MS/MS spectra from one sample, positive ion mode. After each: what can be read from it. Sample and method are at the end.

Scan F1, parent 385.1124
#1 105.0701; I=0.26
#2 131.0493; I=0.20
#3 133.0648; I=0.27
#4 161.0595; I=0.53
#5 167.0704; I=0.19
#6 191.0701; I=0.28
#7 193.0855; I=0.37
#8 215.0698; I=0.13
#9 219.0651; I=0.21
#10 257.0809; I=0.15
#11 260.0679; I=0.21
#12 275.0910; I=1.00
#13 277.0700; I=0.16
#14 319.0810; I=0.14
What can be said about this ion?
Best ion formula, uncertain: C17H21O10+. (p = 0.77). Collision energy 27.5.
Fragment ions: 319.0810: C16H15O7+ (CH6O3 lost); 277.0700: C14H13O6+; 275.0910: C15H15O5+; 260.0679: C14H12O5+•; 257.0809: C15H13O4+; 219.0651: C12H11O4+; 215.0698: C13H11O3+; 193.0855: C11H13O3+; 191.0701: C11H11O3+; 167.0704: C9H11O3+; 161.0595: C10H9O2+; 133.0648: C9H9O+; 131.0493: C9H7O+; 105.0701: C8H9+

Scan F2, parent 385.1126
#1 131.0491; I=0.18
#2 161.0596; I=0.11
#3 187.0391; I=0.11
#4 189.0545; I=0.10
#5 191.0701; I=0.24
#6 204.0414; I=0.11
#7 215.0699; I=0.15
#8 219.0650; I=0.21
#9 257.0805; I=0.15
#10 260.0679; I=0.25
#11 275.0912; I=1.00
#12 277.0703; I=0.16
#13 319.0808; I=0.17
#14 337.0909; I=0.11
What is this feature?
Best ion formula, uncertain: C17H21O10+. (p = 0.77). Collision energy 27.5.
Fragment ions: 337.0909: C16H17O8+ (CH4O2 lost); 319.0808: C16H15O7+ (CH6O3 lost); 277.0703: C14H13O6+; 275.0912: C15H15O5+; 260.0679: C14H12O5+•; 257.0805: C15H13O4+; 219.0650: C12H11O4+; 215.0699: C13H11O3+; 204.0414: C11H8O4+•; 191.0701: C11H11O3+; 189.0545: C11H9O3+; 187.0391: C11H7O3+; 161.0596: C10H9O2+; 131.0491: C9H7O+

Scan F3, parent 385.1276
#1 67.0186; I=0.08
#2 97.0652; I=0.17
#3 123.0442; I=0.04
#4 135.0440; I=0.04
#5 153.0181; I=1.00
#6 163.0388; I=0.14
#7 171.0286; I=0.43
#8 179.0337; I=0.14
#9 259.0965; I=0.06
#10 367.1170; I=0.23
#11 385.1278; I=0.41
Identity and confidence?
The ion is C21H21O7+. Class: Flavonoids. (p = 1.00). Collision energy 27.5.
Fragment ions: 385.1278: precursor; 367.1170: C21H19O6+ (H2O lost); 259.0965: C15H15O4+; 179.0337: C9H7O4+; 171.0286: C7H7O5+; 163.0388: C9H7O3+; 153.0181: C7H5O4+; 135.0440: C8H7O2+; 123.0442: C7H7O2+; 97.0652: C6H9O+; 67.0186: C4H3O+

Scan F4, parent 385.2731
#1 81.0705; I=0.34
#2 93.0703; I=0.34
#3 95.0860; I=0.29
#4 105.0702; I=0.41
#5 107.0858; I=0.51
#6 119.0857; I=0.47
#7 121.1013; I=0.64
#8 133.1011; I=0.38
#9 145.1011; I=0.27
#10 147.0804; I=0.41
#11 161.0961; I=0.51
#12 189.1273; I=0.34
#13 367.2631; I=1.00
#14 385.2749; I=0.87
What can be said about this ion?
The ion is C25H37O3+. Class: Prenol lipids. (p = 1.00). Collision energy 27.5.
Fragment ions: 385.2749: precursor; 367.2631: C25H35O2+ (H2O lost); 189.1273: C13H17O+; 161.0961: C11H13O+; 147.0804: C10H11O+; 145.1011: C11H13+; 133.1011: C10H13+; 121.1013: C9H13+; 119.0857: C9H11+; 107.0858: C8H11+; 105.0702: C8H9+; 95.0860: C7H11+; 93.0703: C7H9+; 81.0705: C6H9+

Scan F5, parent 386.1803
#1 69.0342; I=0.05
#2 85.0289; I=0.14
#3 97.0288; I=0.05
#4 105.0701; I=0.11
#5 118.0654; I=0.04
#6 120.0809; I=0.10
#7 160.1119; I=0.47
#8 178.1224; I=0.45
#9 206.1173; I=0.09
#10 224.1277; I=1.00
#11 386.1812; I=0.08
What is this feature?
Likely formula C18H27NO8 ([M+H]+, ion C18H28NO8+). Class: Carboxylic acids and derivatives. (p = 1.00). Collision energy 27.5.
Chance of each structure for C18H27NO8 [M+H]+: CC(CNC(Cc1ccccc1)C(=O)O)OC1OC(CO)C(O)C(O)C1O (in silico): 21%; other: 79%
Fragment ions: 386.1812: precursor; 224.1277: C12H18NO3+; 206.1173: C12H16NO2+; 178.1224: C11H16NO+; 160.1119: C11H14N+; 120.0809: C8H10N+; 118.0654: C8H8N+; 105.0701: C8H9+; 97.0288: C5H5O2+; 85.0289: C4H5O2+; 69.0342: C4H5O+

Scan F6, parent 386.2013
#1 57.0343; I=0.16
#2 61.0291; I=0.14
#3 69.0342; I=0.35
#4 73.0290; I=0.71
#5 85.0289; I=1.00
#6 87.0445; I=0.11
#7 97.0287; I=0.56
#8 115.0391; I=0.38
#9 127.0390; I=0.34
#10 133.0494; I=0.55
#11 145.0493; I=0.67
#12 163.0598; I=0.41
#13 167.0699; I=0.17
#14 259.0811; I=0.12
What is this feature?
Likely formula C15H28O10 ([M+NH4]+, ion C15H32NO10+). (p = 0.96). Collision energy 27.5.
Chance of each structure for C15H28O10 [M+NH4]+: CCCCOC1OC(COC2OCC(O)C(O)C2O)C(O)C(O)C1O (in silico): 7%; CCC(C)OC1OC(COC2OCC(O)C(O)C2O)C(O)C(O)C1O (in silico): 5%; CC(C)COC1OC(COC2OCC(O)C(O)C2O)C(O)C(O)C1O (in silico): 4%; other: 84%
Fragment ions: 167.0699: C9H11O3+; 163.0598: C6H11O5+; 145.0493: C6H9O4+; 133.0494: C5H9O4+; 127.0390: C6H7O3+; 115.0391: C5H7O3+; 97.0287: C5H5O2+; 87.0445: C4H7O2+; 85.0289: C4H5O2+; 73.0290: C3H5O2+; 69.0342: C4H5O+; 61.0291: C2H5O2+; 57.0343: C3H5O+

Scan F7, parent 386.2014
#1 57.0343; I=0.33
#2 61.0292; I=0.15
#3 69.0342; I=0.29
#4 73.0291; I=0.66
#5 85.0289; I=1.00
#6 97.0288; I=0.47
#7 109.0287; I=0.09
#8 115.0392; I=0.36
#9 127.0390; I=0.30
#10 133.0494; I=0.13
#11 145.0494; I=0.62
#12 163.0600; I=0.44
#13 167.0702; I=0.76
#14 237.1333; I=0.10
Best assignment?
Likely formula C15H28O10 ([M+NH4]+, ion C15H32NO10+). (p = 1.00). Collision energy 27.5.
Fragment ions: 237.1333: C10H21O6+; 167.0702: C9H11O3+; 163.0600: C6H11O5+; 145.0494: C6H9O4+; 133.0494: C5H9O4+; 127.0390: C6H7O3+; 115.0392: C5H7O3+; 109.0287: C6H5O2+; 97.0288: C5H5O2+; 85.0289: C4H5O2+; 73.0291: C3H5O2+; 69.0342: C4H5O+; 61.0292: C2H5O2+; 57.0343: C3H5O+

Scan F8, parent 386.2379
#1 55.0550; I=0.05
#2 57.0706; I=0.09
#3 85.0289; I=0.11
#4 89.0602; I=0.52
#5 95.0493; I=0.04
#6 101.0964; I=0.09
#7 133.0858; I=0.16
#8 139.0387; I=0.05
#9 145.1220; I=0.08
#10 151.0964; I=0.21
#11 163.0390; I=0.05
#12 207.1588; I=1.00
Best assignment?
Likely formula C16H32O9 ([M+NH4]+, ion C16H36NO9+). Class: Organooxygen compounds. (p = 0.98). Collision energy 27.5.
Chance of each structure for C16H32O9 [M+NH4]+: CCCCOCCOCCOCCOC1OC(CO)C(O)C(O)C1O (in silico): 22%; other: 78%
Fragment ions: 207.1588: C10H23O4+; 163.0390: C9H7O3+; 151.0964: C6H15O4+; 145.1220: C8H17O2+; 139.0387: C7H7O3+; 133.0858: C6H13O3+; 101.0964: C6H13O+; 95.0493: C6H7O+; 89.0602: C4H9O2+; 85.0289: C4H5O2+; 57.0706: C4H9+; 55.0550: C4H7+

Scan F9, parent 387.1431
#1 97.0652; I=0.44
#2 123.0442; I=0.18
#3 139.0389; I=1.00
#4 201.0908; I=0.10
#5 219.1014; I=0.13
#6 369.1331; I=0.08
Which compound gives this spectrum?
The ion is C21H23O7+. (p = 0.96). Collision energy 27.5.
Fragment ions: 369.1331: C21H21O6+ (H2O lost); 219.1014: C13H15O3+; 201.0908: C13H13O2+; 139.0389: C7H7O3+; 123.0442: C7H7O2+; 97.0652: C6H9O+

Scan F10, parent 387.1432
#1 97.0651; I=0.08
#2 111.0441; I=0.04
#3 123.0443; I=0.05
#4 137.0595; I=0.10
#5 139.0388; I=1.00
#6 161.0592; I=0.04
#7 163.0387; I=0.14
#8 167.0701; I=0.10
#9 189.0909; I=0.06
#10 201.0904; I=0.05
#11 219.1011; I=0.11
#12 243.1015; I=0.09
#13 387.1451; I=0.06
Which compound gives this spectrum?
Likely formula C21H22O7 ([M+H]+, ion C21H23O7+). (p = 0.73). Collision energy 27.5.
Fragment ions: 387.1451: precursor; 243.1015: C15H15O3+; 219.1011: C13H15O3+; 201.0904: C13H13O2+; 189.0909: C12H13O2+; 167.0701: C9H11O3+; 163.0387: C9H7O3+; 161.0592: C10H9O2+; 139.0388: C7H7O3+; 137.0595: C8H9O2+; 123.0443: C7H7O2+; 111.0441: C6H7O2+; 97.0651: C6H9O+

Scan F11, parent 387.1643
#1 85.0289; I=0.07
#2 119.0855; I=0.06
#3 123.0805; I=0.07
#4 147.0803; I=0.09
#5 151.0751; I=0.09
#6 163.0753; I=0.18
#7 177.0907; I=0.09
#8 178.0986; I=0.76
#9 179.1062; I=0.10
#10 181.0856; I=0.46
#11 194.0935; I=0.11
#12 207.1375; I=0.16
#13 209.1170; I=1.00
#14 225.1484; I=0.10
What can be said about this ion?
Likely formula C18H26O9 ([M+H]+, ion C18H27O9+). (p = 0.83). Collision energy 27.5.
Fragment ions: 225.1484: C13H21O3+; 209.1170: C12H17O3+; 207.1375: C13H19O2+; 194.0935: C11H14O3+•; 181.0856: C10H13O3+; 179.1062: C11H15O2+; 178.0986: C11H14O2+•; 177.0907: C11H13O2+; 163.0753: C10H11O2+; 151.0751: C9H11O2+; 147.0803: C10H11O+; 123.0805: C8H11O+; 119.0855: C9H11+; 85.0289: C4H5O2+

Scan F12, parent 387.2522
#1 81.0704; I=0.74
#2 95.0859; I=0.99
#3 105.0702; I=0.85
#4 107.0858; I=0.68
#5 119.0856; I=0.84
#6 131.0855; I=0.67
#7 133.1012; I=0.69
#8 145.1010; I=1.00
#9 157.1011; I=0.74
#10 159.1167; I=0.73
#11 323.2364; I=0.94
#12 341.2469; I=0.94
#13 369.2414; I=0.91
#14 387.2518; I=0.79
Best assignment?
The ion is C24H35O4+. (p = 1.00). Collision energy 27.5.
Fragment ions: 387.2518: precursor; 369.2414: C24H33O3+ (H2O lost); 341.2469: C23H33O2+ (CH2O2 lost); 323.2364: C23H31O+ (CH2O2 + H2O lost); 159.1167: C12H15+; 157.1011: C12H13+; 145.1010: C11H13+; 133.1012: C10H13+; 131.0855: C10H11+; 119.0856: C9H11+; 107.0858: C8H11+; 105.0702: C8H9+; 95.0859: C7H11+; 81.0704: C6H9+

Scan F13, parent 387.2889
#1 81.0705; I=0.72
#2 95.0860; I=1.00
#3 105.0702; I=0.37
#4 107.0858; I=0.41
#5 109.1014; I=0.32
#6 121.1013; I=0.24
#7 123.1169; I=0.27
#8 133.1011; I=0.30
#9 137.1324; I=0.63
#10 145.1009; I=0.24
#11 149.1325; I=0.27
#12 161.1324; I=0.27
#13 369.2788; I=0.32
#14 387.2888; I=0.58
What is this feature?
The ion is C25H39O3+. (p = 1.00). Collision energy 27.5.
Fragment ions: 387.2888: precursor; 369.2788: C25H37O2+ (H2O lost); 161.1324: C12H17+; 149.1325: C11H17+; 145.1009: C11H13+; 137.1324: C10H17+; 133.1011: C10H13+; 123.1169: C9H15+; 121.1013: C9H13+; 109.1014: C8H13+; 107.0858: C8H11+; 105.0702: C8H9+; 95.0860: C7H11+; 81.0705: C6H9+

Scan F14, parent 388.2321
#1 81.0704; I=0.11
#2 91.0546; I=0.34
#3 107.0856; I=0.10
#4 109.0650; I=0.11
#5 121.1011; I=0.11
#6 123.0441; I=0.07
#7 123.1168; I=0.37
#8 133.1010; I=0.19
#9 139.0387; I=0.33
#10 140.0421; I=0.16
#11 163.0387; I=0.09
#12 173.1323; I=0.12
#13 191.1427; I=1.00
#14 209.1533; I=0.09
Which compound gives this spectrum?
Likely formula C19H30O7 ([M+NH4]+, ion C19H34NO7+). (p = 0.96). Collision energy 27.5.
Fragment ions: 209.1533: C13H21O2+; 191.1427: C13H19O+; 173.1323: C13H17+; 163.0387: C9H7O3+; 139.0387: C7H7O3+; 133.1010: C10H13+; 123.1168: C9H15+; 123.0441: C7H7O2+; 121.1011: C9H13+; 109.0650: C7H9O+; 107.0856: C8H11+; 91.0546: C7H7+; 81.0704: C6H9+

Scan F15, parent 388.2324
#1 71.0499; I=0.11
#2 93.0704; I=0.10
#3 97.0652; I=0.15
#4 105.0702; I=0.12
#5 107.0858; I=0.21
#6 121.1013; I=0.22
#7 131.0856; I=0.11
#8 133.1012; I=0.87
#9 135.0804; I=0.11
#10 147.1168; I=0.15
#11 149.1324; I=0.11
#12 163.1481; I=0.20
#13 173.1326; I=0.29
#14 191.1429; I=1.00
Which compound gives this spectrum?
Likely formula C19H30O7 ([M+NH4]+, ion C19H34NO7+). (p = 1.00). Collision energy 27.5.
Chance of each structure for C19H30O7 [M+NH4]+: CC(=O)C=CC1C(C)=CC(OC2OC(CO)C(O)C(O)C2O)CC1(C)C: 16%; other: 84%
Fragment ions: 191.1429: C13H19O+; 173.1326: C13H17+; 163.1481: C12H19+; 149.1324: C11H17+; 147.1168: C11H15+; 135.0804: C9H11O+; 133.1012: C10H13+; 131.0856: C10H11+; 121.1013: C9H13+; 107.0858: C8H11+; 105.0702: C8H9+; 97.0652: C6H9O+; 93.0704: C7H9+; 71.0499: C4H7O+

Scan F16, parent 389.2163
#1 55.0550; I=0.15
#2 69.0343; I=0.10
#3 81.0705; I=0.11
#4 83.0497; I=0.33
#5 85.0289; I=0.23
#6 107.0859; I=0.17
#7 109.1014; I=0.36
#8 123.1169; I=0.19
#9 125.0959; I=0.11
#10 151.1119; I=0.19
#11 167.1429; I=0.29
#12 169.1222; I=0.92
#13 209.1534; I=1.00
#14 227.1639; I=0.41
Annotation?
Likely formula C19H32O8 ([M+H]+, ion C19H33O8+). (p = 0.92). Collision energy 27.5.
Fragment ions: 227.1639: C13H23O3+; 209.1534: C13H21O2+; 169.1222: C10H17O2+; 167.1429: C11H19O+; 151.1119: C10H15O+; 125.0959: C8H13O+; 123.1169: C9H15+; 109.1014: C8H13+; 107.0859: C8H11+; 85.0289: C4H5O2+; 83.0497: C5H7O+; 81.0705: C6H9+; 69.0343: C4H5O+; 55.0550: C4H7+

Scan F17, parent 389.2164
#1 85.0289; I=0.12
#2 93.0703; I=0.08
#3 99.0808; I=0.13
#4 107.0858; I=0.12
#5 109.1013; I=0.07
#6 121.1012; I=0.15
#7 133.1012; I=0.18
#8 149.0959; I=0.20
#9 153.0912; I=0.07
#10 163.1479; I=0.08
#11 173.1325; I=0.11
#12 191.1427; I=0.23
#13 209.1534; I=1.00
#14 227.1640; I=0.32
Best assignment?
Likely formula C19H32O8 ([M+H]+, ion C19H33O8+). Class: Fatty Acyls. (p = 0.95). Collision energy 27.5.
Fragment ions: 227.1640: C13H23O3+; 209.1534: C13H21O2+; 191.1427: C13H19O+; 173.1325: C13H17+; 163.1479: C12H19+; 153.0912: C9H13O2+; 149.0959: C10H13O+; 133.1012: C10H13+; 121.1012: C9H13+; 109.1013: C8H13+; 107.0858: C8H11+; 99.0808: C6H11O+; 93.0703: C7H9+; 85.0289: C4H5O2+

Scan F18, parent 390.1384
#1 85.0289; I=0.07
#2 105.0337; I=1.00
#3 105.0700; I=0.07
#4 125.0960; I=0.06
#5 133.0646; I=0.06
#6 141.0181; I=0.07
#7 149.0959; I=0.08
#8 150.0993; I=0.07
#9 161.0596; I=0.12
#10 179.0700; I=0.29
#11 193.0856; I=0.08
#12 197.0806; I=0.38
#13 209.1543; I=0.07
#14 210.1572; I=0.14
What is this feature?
Likely formula C16H20O10 ([M+NH4]+, ion C16H24NO10+). (p = 0.93). Collision energy 27.5.
Chance of each structure for C16H20O10 [M+NH4]+: O=C(OCC(O)COC1OC(C(=O)O)C(O)C(O)C1O)c1ccccc1: 30%; O=C(OCC(CO)OC1OC(C(=O)O)C(O)C(O)C1O)c1ccccc1 (in silico): 9%; other: 61%
Fragment ions: 209.1543: C13H21O2+; 197.0806: C10H13O4+; 193.0856: C11H13O3+; 179.0700: C10H11O3+; 161.0596: C10H9O2+; 149.0959: C10H13O+; 141.0181: C6H5O4+; 133.0646: C9H9O+; 125.0960: C8H13O+; 105.0700: C8H9+; 105.0337: C7H5O+; 85.0289: C4H5O2+

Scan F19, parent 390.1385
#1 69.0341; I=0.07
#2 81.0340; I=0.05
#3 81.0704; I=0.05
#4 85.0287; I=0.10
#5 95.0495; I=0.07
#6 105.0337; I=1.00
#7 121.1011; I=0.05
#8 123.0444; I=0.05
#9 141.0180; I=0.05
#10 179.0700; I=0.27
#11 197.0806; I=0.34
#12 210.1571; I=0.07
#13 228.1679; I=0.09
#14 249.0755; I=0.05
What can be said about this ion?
Likely formula C16H20O10 ([M+NH4]+, ion C16H24NO10+). Class: Organooxygen compounds. (p = 0.91). Collision energy 27.5.
Chance of each structure for C16H20O10 [M+NH4]+: O=C(OCC(O)COC1OC(C(=O)O)C(O)C(O)C1O)c1ccccc1: 30%; O=C(OCC(CO)OC1OC(C(=O)O)C(O)C(O)C1O)c1ccccc1 (in silico): 9%; other: 61%
Fragment ions: 249.0755: C13H13O5+; 197.0806: C10H13O4+; 179.0700: C10H11O3+; 141.0180: C6H5O4+; 123.0444: C7H7O2+; 121.1011: C9H13+; 105.0337: C7H5O+; 95.0495: C6H7O+; 85.0287: C4H5O2+; 81.0704: C6H9+; 81.0340: C5H5O+; 69.0341: C4H5O+

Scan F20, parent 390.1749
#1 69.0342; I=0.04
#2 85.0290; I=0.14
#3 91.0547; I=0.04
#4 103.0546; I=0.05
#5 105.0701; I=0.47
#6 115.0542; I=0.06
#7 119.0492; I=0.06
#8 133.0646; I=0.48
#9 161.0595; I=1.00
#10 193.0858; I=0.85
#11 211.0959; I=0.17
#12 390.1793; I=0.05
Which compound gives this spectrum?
Syringin, C17H24O9, [M+NH4]+, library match (level 2). SMILES COc1cc(C=CCO)cc(OC)c1OC1OC(CO)C(O)C(O)C1O No standard was run, so an isomer is possible. Collision energy 27.5.
Fragment ions: 390.1793: precursor; 211.0959: C11H15O4+; 193.0858: C11H13O3+; 161.0595: C10H9O2+; 133.0646: C9H9O+; 119.0492: C8H7O+; 115.0542: C9H7+; 105.0701: C8H9+; 103.0546: C8H7+; 91.0547: C7H7+; 85.0290: C4H5O2+
